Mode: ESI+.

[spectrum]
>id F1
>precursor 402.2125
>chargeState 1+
74.0964|80
95.0858|20 <C7H11+>
97.0650|46 <C6H9O+>
99.0443|22 <C5H7O2+>
101.0602|26 <C5H9O2+>
107.0858|18 <C8H11+>
109.0650|49 <C7H9O+>
111.0442|36 <C6H7O2+>
111.0806|23 <C7H11O+>
113.0599|32 <C6H9O2+>
115.0755|21 <C6H11O2+>
121.1012|20 <C9H13+>
123.0805|44 <C8H11O+>
125.0597|30 <C7H9O2+>
130.1590|100
135.0804|17 <C9H11O+>
137.0960|19 <C9H13O+>
139.0751|32 <C8H11O2+>
151.0752|22 <C9H11O2+>
153.0547|25 <C8H9O3+>
153.0909|24 <C9H13O2+>
165.0910|26 <C10H13O2+>
167.0702|25 <C9H11O3+>
167.1070|17 <C10H15O2+>
169.0858|81 <C9H13O3+>
181.0858|24 <C10H13O3+>
183.1013|18 <C10H15O3+>
195.1014|17 <C11H15O3+>
303.1594|23 <C18H23O4+ loss of CH9NO4>
321.1700|43 <C18H25O5+ loss of CH7NO3>
331.1541|24 <C19H23O5+ loss of H9NO3>
339.1805|22 <C18H27O6+ loss of CH5NO2>
349.1644|54 <C19H25O6+ loss of 2 H2O + NH3>
367.1369|26
367.1752|64 <C19H27O7+ loss of H2O + NH3>
385.1891|25
The ion is C19H32NO8+. Estimated probability 1.00. It comes off at 270 s.

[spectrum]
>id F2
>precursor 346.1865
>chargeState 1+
74.0964|100
95.0859|20 <C7H11+>
97.0651|82 <C6H9O+>
99.0443|26 <C5H7O2+>
101.0600|37 <C5H9O2+>
109.0650|50 <C7H9O+>
111.0443|35 <C6H7O2+>
111.0807|36 <C7H11O+>
113.0599|60 <C6H9O2+>
115.0758|23 <C6H11O2+>
121.1013|22 <C9H13+>
123.0805|76 <C8H11O+>
125.0597|74 <C7H9O2+>
127.0754|31 <C7H11O2+>
139.0752|23 <C8H11O2+>
141.0910|28 <C8H13O2+>
149.0963|17 <C10H13O+>
153.0909|22 <C9H13O2+>
155.0702|21 <C8H11O3+>
165.0908|41 <C10H13O2+>
167.1068|20 <C10H15O2+>
169.0858|79 <C9H13O3+>
183.1015|19 <C10H15O3+>
185.0807|23 <C9H13O4+>
205.1223|26 <C13H17O2+>
223.1329|31 <C13H19O3+>
225.1120|20 <C12H17O4+>
233.1174|18 <C14H17O3+>
251.1280|33 <C14H19O4+ loss of C2H9NO3>
265.1435|28 <C15H21O4+ loss of CH7NO3>
269.1385|37 <C14H21O5+ loss of C2H7NO2>
283.1544|32 <C15H23O5+ loss of CH5NO2>
293.1382|33 <C16H21O5+ loss of 2 H2O + NH3>
311.1490|89 <C16H23O6+ loss of H2O + NH3>
311.1845|19
329.1599|48 <C16H25O7+ loss of NH3>
The ion is C16H28NO7+. Estimated probability 0.99. It comes off at 271 s.

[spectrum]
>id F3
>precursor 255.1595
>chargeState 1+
81.0700|20 <C6H9+>
85.0649|30 <C5H9O+>
93.0701|17 <C7H9+>
95.0857|35 <C7H11+>
97.0650|47 <C6H9O+>
99.0443|21 <C5H7O2+>
101.0601|16 <C5H9O2+>
107.0857|24 <C8H11+>
109.0650|62 <C7H9O+>
109.1014|27 <C8H13+>
111.0806|19 <C7H11O+>
113.0599|100 <C6H9O2+>
121.1012|32 <C9H13+>
123.0804|44 <C8H11O+>
125.0597|25 <C7H9O2+>
125.0962|15 <C8H13O+>
127.0753|23 <C7H11O2+>
133.1012|23 <C10H13+>
135.0804|21 <C9H11O+>
135.1167|37 <C10H15+>
137.0959|34 <C9H13O+>
139.0753|16 <C8H11O2+>
149.0961|25 <C10H13O+>
167.1065|22 <C10H15O2+ loss of C4H8O2>
177.0910|20 <C11H13O2+ loss of C3H10O2>
179.1065|41 <C11H15O2+ loss of C3H8O2>
191.1065|30 <C12H15O2+ loss of C2H8O2>
191.1427|34 <C13H19O+ loss of CH2O2 + H2O>
195.1013|36 <C11H15O3+ loss of C3H8O>
209.1167|38 <C12H17O3+ loss of C2H6O>
209.1530|38 <C13H21O2+ loss of CH2O2>
219.1020|22
219.1380|27 <C14H19O2+ loss of 2 H2O>
237.1115|31
237.1487|32 <C14H21O3+ loss of H2O>
255.1589|27 <precursor>
The ion is C14H23O4+. Estimated probability 0.94. It comes off at 274 s.

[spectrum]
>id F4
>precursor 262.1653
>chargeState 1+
57.0337|19 <C3H5O+>
59.0493|6 <C3H7O+>
81.0700|4 <C6H9+>
85.0649|6 <C5H9O+>
97.0651|5 <C6H9O+>
99.0807|100 <C6H11O+>
101.0600|8 <C5H9O2+>
107.0858|6 <C8H11+>
109.0651|10 <C7H9O+>
111.0806|5 <C7H11O+>
113.0599|60 <C6H9O2+>
119.0856|5 <C9H11+>
127.0754|86 <C7H11O2+>
139.1114|4 <C9H15O+>
167.1064|9 <C10H15O2+ loss of C2H9NO3>
185.1170|11 <C10H17O3+ loss of C2H7NO2>
227.1278|6 <C12H19O4+ loss of H2O + NH3>
C12H24NO5+; most likely C12H20O5 as [M+NH4]+. No structure assigned. Estimated probability 0.95. It comes off at 274 s.

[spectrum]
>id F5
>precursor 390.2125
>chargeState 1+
74.0964|43
83.0493|13 <C5H7O+>
93.0701|14 <C7H9+>
95.0493|13 <C6H7O+>
95.0857|29 <C7H11+>
97.0650|92 <C6H9O+>
99.0443|57 <C5H7O2+>
99.0807|13 <C6H11O+>
101.0600|71 <C5H9O2+>
107.0859|14 <C8H11+>
109.0650|56 <C7H9O+>
111.0442|29 <C6H7O2+>
111.0808|43 <C7H11O+>
113.0599|48 <C6H9O2+>
115.0755|33 <C6H11O2+>
121.1013|24 <C9H13+>
123.0805|87 <C8H11O+>
125.0597|34 <C7H9O2+>
127.0753|24 <C7H11O2+>
137.0961|21 <C9H13O+>
139.0751|22 <C8H11O2+>
141.0909|16 <C8H13O2+>
149.0960|14 <C10H13O+>
153.0910|18 <C9H13O2+>
155.0702|16 <C8H11O3+>
157.0858|23 <C8H13O3+>
165.0907|13 <C10H13O2+>
167.0702|17 <C9H11O3+>
167.1068|14 <C10H15O2+>
169.0859|100 <C9H13O3+>
179.1062|13 <C11H15O2+>
183.1015|13 <C10H15O3+>
185.0805|14 <C9H13O4+>
267.1592|14 <C15H23O4+>
295.1547|13 <C16H23O5+ loss of C2H9NO3>
355.1749|20 <C18H27O7+ loss of H2O + NH3>
The ion is C18H32NO8+. Estimated probability 0.91. It comes off at 278 s.

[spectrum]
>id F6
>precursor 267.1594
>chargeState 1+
95.0858|6 <C7H11+>
97.0651|10 <C6H9O+>
101.0599|7 <C5H9O2+>
109.0650|14 <C7H9O+>
111.0443|15 <C6H7O2+>
113.0599|18 <C6H9O2+>
119.0857|9 <C9H11+>
121.1012|11 <C9H13+>
123.0805|37 <C8H11O+>
133.1010|8 <C10H13+>
135.0804|8 <C9H11O+>
137.0958|8 <C9H13O+>
139.0752|7 <C8H11O2+>
161.0960|6 <C11H13O+>
161.1322|8 <C12H17+>
163.1115|12 <C11H15O+>
165.0909|46 <C10H13O2+>
167.0702|13 <C9H11O3+>
169.0859|15 <C9H13O3+ loss of C6H10O>
175.1115|8 <C12H15O+ loss of C3H8O3>
179.1065|9 <C11H15O2+ loss of C4H8O2>
183.1013|7 <C10H15O3+ loss of C5H8O>
189.1271|11 <C13H17O+ loss of C2H6O3>
193.1221|7 <C12H17O2+ loss of C3H6O2>
203.1064|8 <C13H15O2+ loss of C2H8O2>
203.1430|12 <C14H19O+ loss of CH2O2 + H2O>
207.1013|11 <C12H15O3+ loss of C3H8O>
207.1378|6 <C13H19O2+ loss of C2H4O2>
209.1171|57 <C12H17O3+ loss of C3H6O>
221.1171|12 <C13H17O3+ loss of C2H6O>
221.1527|7 <C14H21O2+ loss of CH2O2>
225.1121|100 <C12H17O4+ loss of C3H6>
231.1381|13 <C15H19O2+ loss of 2 H2O>
249.1122|11
249.1485|17 <C15H21O3+ loss of H2O>
267.1590|24 <precursor>
The ion is C15H23O4+. Estimated probability 1.00. It comes off at 279 s.

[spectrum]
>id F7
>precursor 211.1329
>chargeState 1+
85.0285|5 <C4H5O2+>
93.0701|13 <C7H9+>
107.0858|16 <C8H11+>
109.0651|9 <C7H9O+>
109.1014|28 <C8H13+>
111.0807|7 <C7H11O+>
123.0806|8 <C8H11O+ loss of C4H8O2>
123.1167|4 <C9H15+ loss of C3H4O3>
125.0962|47 <C8H13O+ loss of C4H6O2>
127.0755|6 <C7H11O2+ loss of C5H8O>
128.9509|4
133.1012|14 <C10H13+ loss of C2H6O3>
135.0804|6 <C9H11O+ loss of C3H8O2>
147.1170|9 <C11H15+ loss of CH2O2 + H2O>
151.0761|6 <C9H11O2+ loss of C3H8O>
151.1118|100 <C10H15O+ loss of C2H4O2>
153.0547|10 <C8H9O3+ loss of C4H10>
153.0910|10 <C9H13O2+ loss of C3H6O>
155.0704|8 <C8H11O3+ loss of C4H8>
165.0910|6 <C10H13O2+ loss of C2H6O>
165.1276|6 <C11H17O+ loss of CH2O2>
175.1117|12 <C12H15O+ loss of 2 H2O>
193.1222|56 <C12H17O2+ loss of H2O>
211.1319|18 <precursor>
C12H19O3+; most likely C12H18O3 as [M+H]+. No structure assigned. Estimated probability 0.76. It comes off at 281 s.

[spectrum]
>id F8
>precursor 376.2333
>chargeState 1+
55.0545|8 <C4H7+>
74.0965|21
85.0285|18 <C4H5O2+>
93.0702|9 <C7H9+>
95.0494|14 <C6H7O+>
95.0857|32 <C7H11+>
97.0651|100 <C6H9O+>
99.0443|70 <C5H7O2+>
99.0807|11 <C6H11O+>
101.0601|42 <C5H9O2+>
107.0858|11 <C8H11+>
109.0650|30 <C7H9O+>
109.1014|20 <C8H13+>
111.0443|19 <C6H7O2+>
111.0807|26 <C7H11O+>
113.0599|37 <C6H9O2+>
115.0755|47 <C6H11O2+>
121.1013|15 <C9H13+>
123.0805|53 <C8H11O+>
125.0597|20 <C7H9O2+>
125.0961|13 <C8H13O+>
127.0753|15 <C7H11O2+>
135.0802|8 <C9H11O+>
137.0960|26 <C9H13O+>
139.0752|24 <C8H11O2+>
141.0909|15 <C8H13O2+>
143.0704|12 <C7H11O3+>
153.0910|22 <C9H13O2+>
155.1067|17 <C9H15O2+>
157.0860|25 <C8H13O3+>
165.0910|14 <C10H13O2+>
169.0858|32 <C9H13O3+>
181.0858|10 <C10H13O3+>
183.1012|9 <C10H15O3+>
199.0962|14 <C10H15O4+>
341.1967|11 <C18H29O6+ loss of H2O + NH3>
The ion is C18H34NO7+. Estimated probability 0.98. It comes off at 282 s.

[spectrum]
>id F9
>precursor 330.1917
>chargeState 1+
74.0964|8
95.0856|6 <C7H11+>
97.0651|14 <C6H9O+>
99.0442|7 <C5H7O2+>
107.0856|7 <C8H11+>
109.0650|20 <C7H9O+>
111.0443|13 <C6H7O2+>
111.0807|8 <C7H11O+>
113.0599|26 <C6H9O2+>
123.0805|79 <C8H11O+>
125.0598|10 <C7H9O2+>
127.0752|7 <C7H11O2+>
137.0958|6 <C9H13O+>
139.0752|7 <C8H11O2+>
141.0908|7 <C8H13O2+>
165.0907|11 <C10H13O2+>
167.0702|13 <C9H11O3+>
169.0858|100 <C9H13O3+>
183.1014|17 <C10H15O3+>
185.0807|16 <C9H13O4+>
203.1430|7 <C14H19O+>
209.1171|13 <C12H17O3+>
221.1535|11 <C14H21O2+>
231.1382|18 <C15H19O2+ loss of CH9NO4>
235.1322|7 <C14H19O3+ loss of C2H9NO3>
249.1485|26 <C15H21O3+ loss of CH7NO3>
251.1641|6 <C15H23O3+ loss of CH5NO3>
253.1067|6 <C13H17O5+ loss of C3H11NO>
259.1330|7 <C16H19O3+ loss of H9NO3>
267.1230|8 <C14H19O5+ loss of C2H9NO>
267.1592|24 <C15H23O4+ loss of CH5NO2>
277.1434|27 <C16H21O4+ loss of 2 H2O + NH3>
295.1182|11
295.1542|52 <C16H23O5+ loss of H2O + NH3>
313.1285|12
313.1639|64 <C16H25O6+ loss of NH3>
The ion is C16H28NO6+. Estimated probability 1.00. It comes off at 282 s.

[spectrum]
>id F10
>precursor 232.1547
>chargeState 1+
59.0493|4 <C3H7O+>
69.0699|5 <C5H9+>
79.0543|5 <C6H7+>
95.0858|16 <C7H11+>
97.0650|100 <C6H9O+>
99.0443|25 <C5H7O2+>
101.0600|14 <C5H9O2+>
109.1014|7 <C8H13+>
115.0755|6 <C6H11O2+>
123.0805|10 <C8H11O+>
125.0596|5 <C7H9O2+>
137.0959|10 <C9H13O+ loss of C2H9NO3>
157.0859|4 <C8H13O3+ loss of C3H9NO>
215.1278|4 <C11H19O4+ loss of NH3>
The ion is C11H22NO4+. Estimated probability 1.00. It comes off at 282 s.

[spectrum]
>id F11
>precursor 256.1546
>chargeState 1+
109.0650|6 <C7H9O+>
111.0443|100 <C6H7O2+>
111.0805|43 <C7H11O+>
121.1012|11 <C9H13+>
193.1220|30 <C12H17O2+ loss of CH5NO2>
221.1172|14 <C13H17O3+ loss of H2O + NH3>
239.1277|46 <C13H19O4+ loss of NH3>
256.1541|6 <precursor>
The ion is C13H22NO4+. Estimated probability 1.00. It comes off at 283 s.

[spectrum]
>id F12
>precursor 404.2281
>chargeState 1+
57.0338|10 <C3H5O+>
69.0699|12 <C5H9+>
74.0965|32
85.0286|14 <C4H5O2+>
93.0701|9 <C7H9+>
95.0858|14 <C7H11+>
97.0651|100 <C6H9O+>
99.0444|21 <C5H7O2+>
101.0601|33 <C5H9O2+>
105.0702|25 <C8H9+>
106.0735|14
109.0651|40 <C7H9O+>
111.0444|24 <C6H7O2+>
111.0807|21 <C7H11O+>
113.0599|28 <C6H9O2+>
115.0756|98 <C6H11O2+>
121.0648|16 <C8H9O+>
121.1013|14 <C9H13+>
123.0806|36 <C8H11O+>
125.0598|44 <C7H9O2+>
127.0754|16 <C7H11O2+>
135.0804|13 <C9H11O+>
137.0960|13 <C9H13O+>
139.0753|12 <C8H11O2+>
141.0910|9 <C8H13O2+>
143.0704|21 <C7H11O3+>
145.0495|11 <C6H9O4+>
153.0910|12 <C9H13O2+>
165.0912|14 <C10H13O2+>
169.0859|59 <C9H13O3+>
171.1017|9 <C9H15O3+>
183.1015|11 <C10H15O3+>
203.0910|20 <C9H15O5+>
369.1950|14
387.2038|25 <C19H31O8+ loss of NH3>
404.2275|28 <precursor>
The ion is C19H34NO8+. Estimated probability 0.92. It comes off at 283 s.

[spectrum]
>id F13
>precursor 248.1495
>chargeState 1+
55.0545|11 <C4H7+>
71.0492|11 <C4H7O+>
83.0857|16 <C6H11+>
93.0702|14 <C7H9+>
95.0858|6 <C7H11+>
97.0651|16 <C6H9O+>
99.0445|5 <C5H7O2+>
101.0601|4 <C5H9O2+>
109.1015|14 <C8H13+>
111.0807|63 <C7H11O+>
137.0960|14 <C9H13O+>
155.1067|100 <C9H15O2+ loss of C2H7NO3>
230.1176|7
231.1228|5 <C11H19O5+ loss of NH3>
C11H22NO5+; most likely C11H18O5 as [M+NH4]+. No structure assigned. Estimated probability 0.97. It comes off at 285 s.

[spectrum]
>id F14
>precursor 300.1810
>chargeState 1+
97.0651|7 <C6H9O+>
107.0857|12 <C8H11+>
109.0651|24 <C7H9O+>
111.0442|6 <C6H7O2+>
111.0807|5 <C7H11O+>
113.0599|26 <C6H9O2+>
119.0855|5 <C9H11+>
121.1011|6 <C9H13+>
133.1011|14 <C10H13+>
135.0802|5 <C9H11O+>
140.0375|6
149.1324|15 <C11H17+>
153.0909|10 <C9H13O2+>
159.1167|15 <C12H15+>
161.0962|9 <C11H13O+>
167.0704|5 <C9H11O3+>
173.1324|8 <C13H17+>
177.1272|74 <C12H17O+>
179.1064|8 <C11H15O2+>
181.0859|5 <C10H13O3+>
187.1114|27 <C13H15O+>
191.1426|7 <C13H19O+>
195.1377|48 <C12H19O2+>
201.1270|12 <C14H17O+ loss of CH9NO4>
205.1222|51 <C13H17O2+ loss of C2H9NO3>
219.1380|41 <C14H19O2+ loss of CH7NO3>
221.1536|11 <C14H21O2+ loss of CH5NO3>
223.1329|36 <C13H19O3+ loss of C2H7NO2>
229.1227|9 <C15H17O2+ loss of H9NO3>
237.1144|5
237.1486|100 <C14H21O3+ loss of CH5NO2>
247.1330|30 <C15H19O3+ loss of 2 H2O + NH3>
265.1090|5
265.1434|79 <C15H21O4+ loss of H2O + NH3>
283.1195|6
283.1536|78 <C15H23O5+ loss of NH3>
C15H26NO5+; most likely C15H22O5 as [M+NH4]+. No structure assigned. Estimated probability 0.99. It comes off at 285 s.
Candidates for C15H22O5 [M+NH4]+, with the chance of each: artemisinin, CC1CCC2C(C)C(=O)OC3OC4(C)CCC1C32OO4: 0.06; 3,4-dimethyl-5-carboxyethyl-2-furanhexanoic acid, Cc1c(CCCCCC(=O)O)oc(CCC(=O)O)c1C: 0.04; other: 0.90

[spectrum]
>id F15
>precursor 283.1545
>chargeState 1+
95.0858|32 <C7H11+>
97.0650|82 <C6H9O+>
107.0858|32 <C8H11+>
109.0650|57 <C7H9O+>
109.1014|29 <C8H13+>
111.0443|30 <C6H7O2+>
111.0806|34 <C7H11O+>
113.0599|72 <C6H9O2+>
115.0755|44 <C6H11O2+>
119.0492|30 <C8H7O+>
119.0855|25 <C9H11+>
121.1012|38 <C9H13+>
123.0804|100 <C8H11O+>
125.0597|24 <C7H9O2+>
133.1010|42 <C10H13+>
135.0802|24 <C9H11O+>
135.1166|24 <C10H15+>
137.0959|38 <C9H13O+>
139.0751|40 <C8H11O2+>
149.0961|25 <C10H13O+>
159.1168|54 <C12H15+>
161.0959|29 <C11H13O+>
177.1271|93 <C12H17O+>
179.1063|26 <C11H15O2+>
187.1115|40 <C13H15O+ loss of C2H8O4>
195.1377|45 <C12H19O2+ loss of C3H4O3>
201.1270|27 <C14H17O+ loss of CH6O4>
205.1222|62 <C13H17O2+ loss of C2H6O3>
219.1382|64 <C14H19O2+ loss of CH2O2 + H2O>
223.1327|64 <C13H19O3+ loss of C2H4O2>
237.1483|58 <C14H21O3+ loss of CH2O2>
247.1330|51 <C15H19O3+ loss of 2 H2O>
247.1694|25
265.1436|75 <C15H21O4+ loss of H2O>
265.1797|29
283.1542|47 <precursor>
The ion is C15H23O5+. Estimated probability 1.00. Co-elutes with F14, which gives this ion as a fragment: possibly formed in the source. It comes off at 286 s.

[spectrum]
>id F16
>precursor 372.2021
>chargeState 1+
74.0964|63
81.0700|8 <C6H9+>
97.0651|23 <C6H9O+>
101.0601|18 <C5H9O2+>
107.0857|18 <C8H11+>
109.0650|34 <C7H9O+>
111.0442|100 <C6H7O2+>
111.0807|9 <C7H11O+>
113.0598|17 <C6H9O2+>
115.0755|21 <C6H11O2+>
121.1012|23 <C9H13+>
123.0805|33 <C8H11O+>
125.0597|8 <C7H9O2+>
127.0753|16 <C7H11O2+>
130.1588|14
139.0750|9 <C8H11O2+>
139.1116|12 <C9H15O+>
149.0961|31 <C10H13O+>
151.0753|8 <C9H11O2+>
153.0548|10 <C8H9O3+>
161.1322|12 <C12H17+>
167.1065|18 <C10H15O2+>
169.0857|33 <C9H13O3+>
189.1271|11 <C13H17O+>
207.1378|27 <C13H19O2+>
231.1381|11 <C15H19O2+>
241.1228|10 <C16H17O2+>
249.1487|36 <C15H21O3+>
259.1330|15 <C16H19O3+>
277.1435|35 <C16H21O4+ loss of C2H9NO3>
291.1595|12 <C17H23O4+ loss of CH7NO3>
295.1539|50 <C16H23O5+ loss of C2H7NO2>
309.1702|10 <C17H25O5+ loss of CH5NO2>
319.1547|17 <C18H23O5+ loss of 2 H2O + NH3>
337.1651|32 <C18H25O6+ loss of H2O + NH3>
355.1756|16 <C18H27O7+ loss of NH3>
The ion is C18H30NO7+. Estimated probability 0.97. It comes off at 288 s.

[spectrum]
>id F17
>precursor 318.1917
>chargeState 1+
59.0493|11 <C3H7O+>
69.0699|9 <C5H9+>
95.0858|16 <C7H11+>
97.0651|100 <C6H9O+>
99.0443|79 <C5H7O2+>
99.0807|7 <C6H11O+>
101.0600|59 <C5H9O2+>
109.0650|13 <C7H9O+>
109.1014|9 <C8H13+>
111.0442|6 <C6H7O2+>
111.0807|16 <C7H11O+>
113.0599|30 <C6H9O2+>
113.0962|6 <C7H13O+>
115.0755|58 <C6H11O2+>
119.0493|10 <C8H7O+>
121.1013|6 <C9H13+>
123.0805|22 <C8H11O+>
125.0597|10 <C7H9O2+>
125.0961|7 <C8H13O+>
127.0753|7 <C7H11O2+>
137.0959|16 <C9H13O+>
143.0703|9 <C7H11O3+>
155.1066|9 <C9H15O2+>
157.0859|31 <C8H13O3+>
165.0909|8 <C10H13O2+>
169.0858|12 <C9H13O3+>
177.1273|8 <C12H17O+>
183.1015|7 <C10H15O3+>
195.1379|9 <C12H19O2+>
205.1225|7 <C13H17O2+>
223.1329|18 <C13H19O3+ loss of C2H9NO3>
241.1436|22 <C13H21O4+ loss of C2H7NO2>
253.9874|13
283.1520|11
301.1649|13 <C15H25O6+ loss of NH3>
318.1869|8
The ion is C15H28NO6+. Estimated probability 0.98. It comes off at 293 s.

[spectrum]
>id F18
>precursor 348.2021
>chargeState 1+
55.0545|31 <C4H7+>
57.0337|18 <C3H5O+>
59.0493|10 <C3H7O+>
67.0543|11 <C5H7+>
69.0699|18 <C5H9+>
71.0491|16 <C4H7O+>
73.0648|10 <C4H9O+>
79.0543|8 <C6H7+>
81.0700|6 <C6H9+>
83.0493|9 <C5H7O+>
85.0285|18 <C4H5O2+>
85.0647|6 <C5H9O+>
93.0701|18 <C7H9+>
95.0494|7 <C6H7O+>
95.0858|37 <C7H11+>
97.0651|100 <C6H9O+>
99.0443|60 <C5H7O2+>
101.0600|42 <C5H9O2+>
103.0393|34 <C4H7O3+>
107.0858|9 <C8H11+>
109.0651|10 <C7H9O+>
111.0807|25 <C7H11O+>
112.0886|7
113.0599|50 <C6H9O2+>
115.0755|17 <C6H11O2+>
119.0857|9 <C9H11+>
121.0649|7 <C8H9O+>
121.1013|11 <C9H13+>
123.0805|37 <C8H11O+>
125.0597|28 <C7H9O2+>
131.0702|42 <C6H11O3+>
137.0959|12 <C9H13O+>
139.0754|6 <C8H11O2+>
161.0960|10 <C11H13O+>
179.1064|6 <C11H15O2+>
183.1015|9 <C10H15O3+>
C16H30NO7+; most likely C16H26O7 as [M+NH4]+. No structure assigned. Estimated probability 0.94. It comes off at 294 s.

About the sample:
Organism listed for the study: Cyanobacteria
Instrument: Q Exactive
Study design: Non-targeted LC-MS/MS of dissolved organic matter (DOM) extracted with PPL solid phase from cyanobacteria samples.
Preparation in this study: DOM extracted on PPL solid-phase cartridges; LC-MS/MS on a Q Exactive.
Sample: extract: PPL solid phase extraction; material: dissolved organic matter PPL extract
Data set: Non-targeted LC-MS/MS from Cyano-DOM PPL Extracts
